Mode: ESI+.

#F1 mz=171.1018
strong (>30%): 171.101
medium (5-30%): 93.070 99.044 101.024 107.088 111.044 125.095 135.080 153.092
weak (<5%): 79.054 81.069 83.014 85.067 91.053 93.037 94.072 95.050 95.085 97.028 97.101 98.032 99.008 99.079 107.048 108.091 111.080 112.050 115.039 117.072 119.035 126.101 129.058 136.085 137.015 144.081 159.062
Likely formula C9H14O3 ([M+H]+, ion C9H15O3+). Estimated probability 0.94. tR 4.2 min.
Annotated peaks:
  m/z 79.054 C6H7+ (loss of C3H8O3)
  m/z 81.069 C6H9+ (loss of C3H6O3)
  m/z 93.070 C7H9+ (loss of C2H6O3)
  m/z 95.050 C6H7O+ (loss of C3H8O2)
  m/z 95.085 C7H11+ (loss of C2H4O3)
  m/z 97.028 C5H5O2+ (loss of C4H10O)
  m/z 97.101 C7H13+ (loss of C2H2O3)
  m/z 99.044 C5H7O2+ (loss of C4H8O)
  m/z 101.024 C4H5O3+ (loss of C5H10)
  m/z 111.044 C6H7O2+ (loss of C3H8O)
  m/z 111.080 C7H11O+ (loss of C2H4O2)
  m/z 115.039 C5H7O3+ (loss of C4H8)
  m/z 135.080 C9H11O+ (loss of 2 H2O)
  m/z 153.092 C9H13O2+ (loss of H2O)
  m/z 171.101 C9H15O3+ (precursor)

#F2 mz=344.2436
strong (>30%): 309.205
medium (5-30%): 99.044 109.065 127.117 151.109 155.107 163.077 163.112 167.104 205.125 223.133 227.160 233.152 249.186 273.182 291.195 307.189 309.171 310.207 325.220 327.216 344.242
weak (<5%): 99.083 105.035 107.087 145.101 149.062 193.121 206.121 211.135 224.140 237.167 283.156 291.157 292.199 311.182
The ion is C18H34NO5+. Estimated probability 0.94. tR 4.2 min.
Annotated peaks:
  m/z 99.044 C5H7O2+
  m/z 109.065 C7H9O+
  m/z 155.107 C9H15O2+
  m/z 163.112 C11H15O+
  m/z 249.186 C16H25O2+ (loss of C2H9NO3)
  m/z 291.195 C18H27O3+ (loss of 2 H2O + NH3)
  m/z 309.205 C18H29O4+ (loss of H2O + NH3)
  m/z 327.216 C18H31O5+ (loss of NH3)
  m/z 344.242 C18H34NO5+ (precursor)

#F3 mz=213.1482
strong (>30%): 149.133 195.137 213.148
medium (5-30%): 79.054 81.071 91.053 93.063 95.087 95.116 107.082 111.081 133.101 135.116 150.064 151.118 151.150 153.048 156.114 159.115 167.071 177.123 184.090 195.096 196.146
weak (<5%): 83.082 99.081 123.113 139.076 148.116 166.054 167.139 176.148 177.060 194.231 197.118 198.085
The ion is C12H21O3+. Estimated probability 1.00. tR 4.4 min.
Annotated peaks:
  m/z 79.054 C6H7+
  m/z 81.071 C6H9+
  m/z 91.053 C7H7+
  m/z 95.087 C7H11+
  m/z 99.081 C6H11O+
  m/z 111.081 C7H11O+
  m/z 133.101 C10H13+ (loss of C2H8O3)
  m/z 135.116 C10H15+ (loss of C2H6O3)
  m/z 149.133 C11H17+ (loss of CH2O2 + H2O)
  m/z 195.137 C12H19O2+ (loss of H2O)
  m/z 197.118 C11H17O3+ (loss of CH4)
  m/z 213.148 C12H21O3+ (precursor)

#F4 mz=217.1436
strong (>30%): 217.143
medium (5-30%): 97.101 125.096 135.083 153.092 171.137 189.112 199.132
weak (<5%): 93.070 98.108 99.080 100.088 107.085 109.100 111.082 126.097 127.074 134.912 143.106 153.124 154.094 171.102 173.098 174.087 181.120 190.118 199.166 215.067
The ion is C11H21O4+. Estimated probability 0.98. tR 4.4 min.
Annotated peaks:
  m/z 93.070 C7H9+
  m/z 97.101 C7H13+
  m/z 107.085 C8H11+
  m/z 125.096 C8H13O+ (loss of C3H8O3)
  m/z 143.106 C8H15O2+ (loss of C3H6O2)
  m/z 153.092 C9H13O2+ (loss of C2H8O2)
  m/z 171.102 C9H15O3+ (loss of C2H6O)
  m/z 171.137 C10H19O2+ (loss of CH2O2)
  m/z 189.112 C9H17O4+ (loss of C2H4)
  m/z 199.132 C11H19O3+ (loss of H2O)
  m/z 217.143 C11H21O4+ (precursor)

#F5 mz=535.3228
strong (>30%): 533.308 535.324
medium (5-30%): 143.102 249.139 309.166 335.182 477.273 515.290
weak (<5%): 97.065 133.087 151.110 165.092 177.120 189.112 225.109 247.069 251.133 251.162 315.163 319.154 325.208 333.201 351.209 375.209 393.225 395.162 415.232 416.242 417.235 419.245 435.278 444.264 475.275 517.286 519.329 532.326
Not annotated. tR 4.8 min.

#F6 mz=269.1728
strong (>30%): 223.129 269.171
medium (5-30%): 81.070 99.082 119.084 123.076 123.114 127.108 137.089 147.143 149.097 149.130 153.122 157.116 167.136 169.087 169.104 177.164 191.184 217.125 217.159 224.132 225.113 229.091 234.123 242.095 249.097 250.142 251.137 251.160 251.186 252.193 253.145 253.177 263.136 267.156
No annotation. tR 4.9 min.

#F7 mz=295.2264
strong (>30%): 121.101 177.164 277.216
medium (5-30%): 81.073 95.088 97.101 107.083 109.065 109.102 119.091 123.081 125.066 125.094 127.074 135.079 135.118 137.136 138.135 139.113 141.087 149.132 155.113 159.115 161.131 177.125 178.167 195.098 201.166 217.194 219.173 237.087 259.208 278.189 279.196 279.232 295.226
The ion is C18H31O3+. Estimated probability 0.99. tR 5.0 min.
Annotated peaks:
  m/z 97.101 C7H13+
  m/z 109.065 C7H9O+
  m/z 109.102 C8H13+
  m/z 121.101 C9H13+
  m/z 123.081 C8H11O+
  m/z 135.118 C10H15+
  m/z 139.113 C9H15O+
  m/z 149.132 C11H17+
  m/z 177.164 C13H21+
  m/z 217.194 C16H25+ (loss of C2H6O3)
  m/z 259.208 C18H27O+ (loss of 2 H2O)
  m/z 277.216 C18H29O2+ (loss of H2O)
  m/z 279.196 C17H27O3+ (loss of CH4)
  m/z 295.226 C18H31O3+ (precursor)

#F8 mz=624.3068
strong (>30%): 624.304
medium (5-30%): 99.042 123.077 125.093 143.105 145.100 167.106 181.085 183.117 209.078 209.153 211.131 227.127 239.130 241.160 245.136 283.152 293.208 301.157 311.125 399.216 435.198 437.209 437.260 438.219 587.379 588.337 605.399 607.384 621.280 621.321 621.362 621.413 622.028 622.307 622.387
Unassigned. tR 5.4 min.

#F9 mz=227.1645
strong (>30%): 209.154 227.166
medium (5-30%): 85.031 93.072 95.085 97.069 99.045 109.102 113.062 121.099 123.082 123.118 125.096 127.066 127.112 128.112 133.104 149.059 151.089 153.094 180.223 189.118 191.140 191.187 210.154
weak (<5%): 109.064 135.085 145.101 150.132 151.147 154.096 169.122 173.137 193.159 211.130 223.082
The ion is C13H23O3+. Estimated probability 0.99. tR 5.4 min.
Annotated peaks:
  m/z 95.085 C7H11+
  m/z 99.045 C5H7O2+
  m/z 109.102 C8H13+
  m/z 123.118 C9H15+
  m/z 125.096 C8H13O+
  m/z 127.112 C8H15O+
  m/z 145.101 C11H13+ (loss of C2H10O3)
  m/z 151.147 C11H19+ (loss of C2H4O3)
  m/z 169.122 C10H17O2+ (loss of C3H6O)
  m/z 209.154 C13H21O2+ (loss of H2O)
  m/z 227.166 C13H23O3+ (precursor)

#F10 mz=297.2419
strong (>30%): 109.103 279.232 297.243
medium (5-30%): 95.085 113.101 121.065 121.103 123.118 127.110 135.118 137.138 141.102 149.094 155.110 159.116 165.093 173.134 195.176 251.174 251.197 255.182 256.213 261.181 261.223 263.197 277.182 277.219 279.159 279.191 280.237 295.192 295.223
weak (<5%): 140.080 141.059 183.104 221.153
The ion is C18H33O3+. Estimated probability 1.00. tR 5.4 min.
Annotated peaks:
  m/z 95.085 C7H11+
  m/z 109.103 C8H13+
  m/z 121.065 C8H9O+
  m/z 123.118 C9H15+
  m/z 135.118 C10H15+
  m/z 195.176 C13H23O+
  m/z 261.223 C18H29O+ (loss of 2 H2O)
  m/z 279.232 C18H31O2+ (loss of H2O)
  m/z 297.243 C18H33O3+ (precursor)

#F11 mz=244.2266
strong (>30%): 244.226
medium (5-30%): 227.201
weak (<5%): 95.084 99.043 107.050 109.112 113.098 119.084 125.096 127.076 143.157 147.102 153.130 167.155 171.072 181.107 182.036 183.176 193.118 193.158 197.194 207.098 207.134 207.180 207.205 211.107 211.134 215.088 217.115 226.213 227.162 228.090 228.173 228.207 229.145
The ion is C14H30NO2+. Estimated probability 0.97. tR 5.5 min.
Annotated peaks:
  m/z 113.098 C7H13O+
  m/z 125.096 C8H13O+
  m/z 127.076 C7H11O2+
  m/z 183.176 C12H23O+ (loss of C2H7NO)
  m/z 227.201 C14H27O2+ (loss of NH3)
  m/z 244.226 C14H30NO2+ (precursor)

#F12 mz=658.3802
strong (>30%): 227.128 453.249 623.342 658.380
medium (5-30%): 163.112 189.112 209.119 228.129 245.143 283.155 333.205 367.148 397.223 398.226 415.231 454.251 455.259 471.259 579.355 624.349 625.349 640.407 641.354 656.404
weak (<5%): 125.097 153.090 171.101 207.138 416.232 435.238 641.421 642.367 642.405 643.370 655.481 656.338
Likely formula C33H52O12 ([M+NH4]+, ion C33H56NO12+). Estimated probability 0.91. tR 5.8 min.
Annotated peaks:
  m/z 125.097 C8H13O+
  m/z 163.112 C11H15O+
  m/z 171.101 C9H15O3+
  m/z 189.112 C9H17O4+
  m/z 207.138 C13H19O2+
  m/z 209.119 C12H17O3+
  m/z 227.128 C12H19O4+
  m/z 283.155 C15H23O5+
  m/z 333.205 C20H29O4+
  m/z 397.223 C21H33O7+
  m/z 415.231 C21H35O8+
  m/z 435.238 C24H35O7+
  m/z 453.249 C24H37O8+
  m/z 471.259 C24H39O9+
  m/z 579.355 C32H51O9+ (loss of CH5NO3)
  m/z 623.342 C33H51O11+ (loss of H2O + NH3)
  m/z 624.349 C33H52O11+•
  m/z 641.354 C33H53O12+ (loss of NH3)
  m/z 658.380 C33H56NO12+ (precursor)

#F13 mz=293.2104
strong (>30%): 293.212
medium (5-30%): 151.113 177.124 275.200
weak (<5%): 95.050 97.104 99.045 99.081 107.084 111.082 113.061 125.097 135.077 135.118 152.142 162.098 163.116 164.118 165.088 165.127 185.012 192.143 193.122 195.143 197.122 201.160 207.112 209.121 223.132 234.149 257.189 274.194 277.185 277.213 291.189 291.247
The ion is C18H29O3+. Estimated probability 0.91. tR 5.9 min.
Annotated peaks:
  m/z 95.050 C6H7O+
  m/z 99.045 C5H7O2+
  m/z 99.081 C6H11O+
  m/z 111.082 C7H11O+
  m/z 113.061 C6H9O2+
  m/z 125.097 C8H13O+
  m/z 135.118 C10H15+
  m/z 151.113 C10H15O+
  m/z 165.127 C11H17O+
  m/z 193.122 C12H17O2+
  m/z 257.189 C18H25O+ (loss of 2 H2O)
  m/z 275.200 C18H27O2+ (loss of H2O)
  m/z 293.212 C18H29O3+ (precursor)

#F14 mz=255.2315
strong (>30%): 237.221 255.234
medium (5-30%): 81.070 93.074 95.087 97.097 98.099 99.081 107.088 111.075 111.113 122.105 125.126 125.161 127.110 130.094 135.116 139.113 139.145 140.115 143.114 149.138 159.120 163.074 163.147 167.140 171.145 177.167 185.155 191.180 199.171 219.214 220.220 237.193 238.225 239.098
The ion is C16H31O2+. Estimated probability 1.00. tR 6.0 min.
Annotated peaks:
  m/z 81.070 C6H9+
  m/z 95.087 C7H11+
  m/z 99.081 C6H11O+
  m/z 135.116 C10H15+
  m/z 139.113 C9H15O+
  m/z 185.155 C11H21O2+ (loss of C5H10)
  m/z 191.180 C14H23+ (loss of C2H8O2)
  m/z 199.171 C12H23O2+ (loss of C4H8)
  m/z 237.221 C16H29O+ (loss of H2O)
  m/z 255.234 C16H31O2+ (precursor)

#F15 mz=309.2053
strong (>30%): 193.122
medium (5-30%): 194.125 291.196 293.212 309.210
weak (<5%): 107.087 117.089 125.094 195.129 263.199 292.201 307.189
The ion is C18H29O4+. Estimated probability 1.00. tR 6.0 min.
Annotated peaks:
  m/z 193.122 C12H17O2+
  m/z 291.196 C18H27O3+ (loss of H2O)
  m/z 309.210 C18H29O4+ (precursor)

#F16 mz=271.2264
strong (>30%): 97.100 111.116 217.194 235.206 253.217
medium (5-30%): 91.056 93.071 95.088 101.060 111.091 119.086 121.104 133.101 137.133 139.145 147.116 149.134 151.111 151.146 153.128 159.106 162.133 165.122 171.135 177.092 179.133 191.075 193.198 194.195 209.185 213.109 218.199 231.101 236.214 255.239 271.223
The ion is C16H31O3+. Estimated probability 0.99. tR 6.0 min.
Annotated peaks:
  m/z 91.056 C7H7+
  m/z 93.071 C7H9+
  m/z 97.100 C7H13+
  m/z 101.060 C5H9O2+
  m/z 119.086 C9H11+
  m/z 133.101 C10H13+
  m/z 137.133 C10H17+
  m/z 149.134 C11H17+
  m/z 153.128 C10H17O+
  m/z 217.194 C16H25+ (loss of 3 H2O)
  m/z 235.206 C16H27O+ (loss of 2 H2O)
  m/z 253.217 C16H29O2+ (loss of H2O)

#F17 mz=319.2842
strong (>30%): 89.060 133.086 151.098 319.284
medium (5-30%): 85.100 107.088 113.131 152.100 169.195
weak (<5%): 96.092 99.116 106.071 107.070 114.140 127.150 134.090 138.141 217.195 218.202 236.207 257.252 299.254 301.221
The ion is C18H39O4+. Estimated probability 0.99. tR 6.0 min.
Annotated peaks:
  m/z 151.098 C6H15O4+
  m/z 169.195 C12H25+
  m/z 319.284 C18H39O4+ (precursor)

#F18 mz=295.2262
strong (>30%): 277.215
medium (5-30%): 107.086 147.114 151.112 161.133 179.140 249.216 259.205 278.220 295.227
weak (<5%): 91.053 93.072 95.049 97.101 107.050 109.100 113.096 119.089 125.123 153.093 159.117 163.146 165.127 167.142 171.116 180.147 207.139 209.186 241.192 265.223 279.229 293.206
The ion is C18H31O3+. Estimated probability 1.00. tR 6.4 min.
Annotated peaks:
  m/z 107.086 C8H11+
  m/z 151.112 C10H15O+
  m/z 161.133 C12H17+
  m/z 165.127 C11H17O+
  m/z 259.205 C18H27O+ (loss of 2 H2O)
  m/z 277.215 C18H29O2+ (loss of H2O)
  m/z 295.227 C18H31O3+ (precursor)

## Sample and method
Species named by the depositors: Homo sapiens
Instrument: maXis
Preparation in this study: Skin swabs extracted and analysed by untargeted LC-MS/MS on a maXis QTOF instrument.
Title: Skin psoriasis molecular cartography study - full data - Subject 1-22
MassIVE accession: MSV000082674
